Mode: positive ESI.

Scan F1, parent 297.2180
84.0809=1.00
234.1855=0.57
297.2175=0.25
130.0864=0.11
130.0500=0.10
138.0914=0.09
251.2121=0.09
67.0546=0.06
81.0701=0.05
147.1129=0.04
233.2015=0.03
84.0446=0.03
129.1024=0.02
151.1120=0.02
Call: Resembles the [M+H]+ spectrum of FA 11:1 amide of lysine (m/z 313.2486); the precursor differs by -CH4. Ion C16H29N2O3+, neutral C16H28N2O3. The formula is firmer than the structure. RT = 4.0 min.
Peak assignments: 67.0546 = C5H7+; 81.0701 = C6H9+; 84.0809 = C5H10N+; 129.1024 = C6H13N2O+; 130.0864 = C6H12NO2+; 147.1129 = C6H15N2O2+; 234.1855 = C15H24NO+ loss of CH5NO2; 297.2175 = C16H29N2O3+ precursor

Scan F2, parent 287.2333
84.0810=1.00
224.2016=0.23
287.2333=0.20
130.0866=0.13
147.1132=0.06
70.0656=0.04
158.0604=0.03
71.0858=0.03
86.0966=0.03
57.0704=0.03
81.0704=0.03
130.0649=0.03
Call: Ion C15H31N2O3+, likely [M+H]+ of C15H30N2O3; structure open. Class: Carboxylic acids and derivatives. (p = 0.98). RT = 3.9 min.
Peak assignments: 70.0656 = C4H8N+; 84.0810 = C5H10N+; 130.0866 = C6H12NO2+; 147.1132 = C6H15N2O2+; 224.2016 = C14H26NO+ loss of CH5NO2; 287.2333 = C15H31N2O3+ precursor
Ranked candidates for C15H30N2O3 [M+H]+: 2-amino-6-(nonanoylamino)hexanoic acid, CCCCCCCCC(=O)NCCCCC(N)C(=O)O (in silico): 0.10; CC(C)CCCCCC(=O)NC(CCCCN)C(=O)O (in silico): 0.06; Lys-C9:0, CCCCCCCCC(=O)NC(CCCCN)C(=O)O (in silico): 0.04; other: 0.80

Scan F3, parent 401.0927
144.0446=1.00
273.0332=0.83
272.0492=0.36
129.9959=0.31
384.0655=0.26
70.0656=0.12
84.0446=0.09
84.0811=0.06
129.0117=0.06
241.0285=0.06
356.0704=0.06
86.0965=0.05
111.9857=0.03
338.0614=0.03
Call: Ion C18H17N4O5S+, likely [M+H]+ of C18H16N4O5S; structure open. Class: Carboxylic acids and derivatives. (p = 1.00). RT = 3.9 min.
Peak assignments: 70.0656 = C4H8N+; 84.0446 = C4H6NO+; 84.0811 = C5H10N+; 129.0117 = C4H5N2OS+; 129.9959 = C4H4NO2S+; 144.0446 = C9H6NO+; 272.0492 = C13H10N3O2S+; 273.0332 = C13H9N2O3S+; 356.0704 = C17H14N3O4S+ loss of CH3NO; 384.0655 = C18H14N3O5S+ loss of NH3
Ranked candidates for C18H16N4O5S [M+H]+: NC(=O)CCC(NC(=O)c1csc(C(=O)c2c[nH]c3ccccc23)n1)C(=O)O (in silico): 0.22; other: 0.78

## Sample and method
Study organism: Bacteria
Instrument: Q Exactive
Study design: Cheese-associated bacterial cultures were grown under different levels of iron limitation, with and without added iron, and extracted with methanol to look for siderophores. Cultures of two isolates and a CCA medium series are compared across dilution levels of the medium.
Treatment: iron added
Strain: JB182
Data set: Cheese culture extracts 20190516
Keywords: cheese, bacteria, siderophore
Accession: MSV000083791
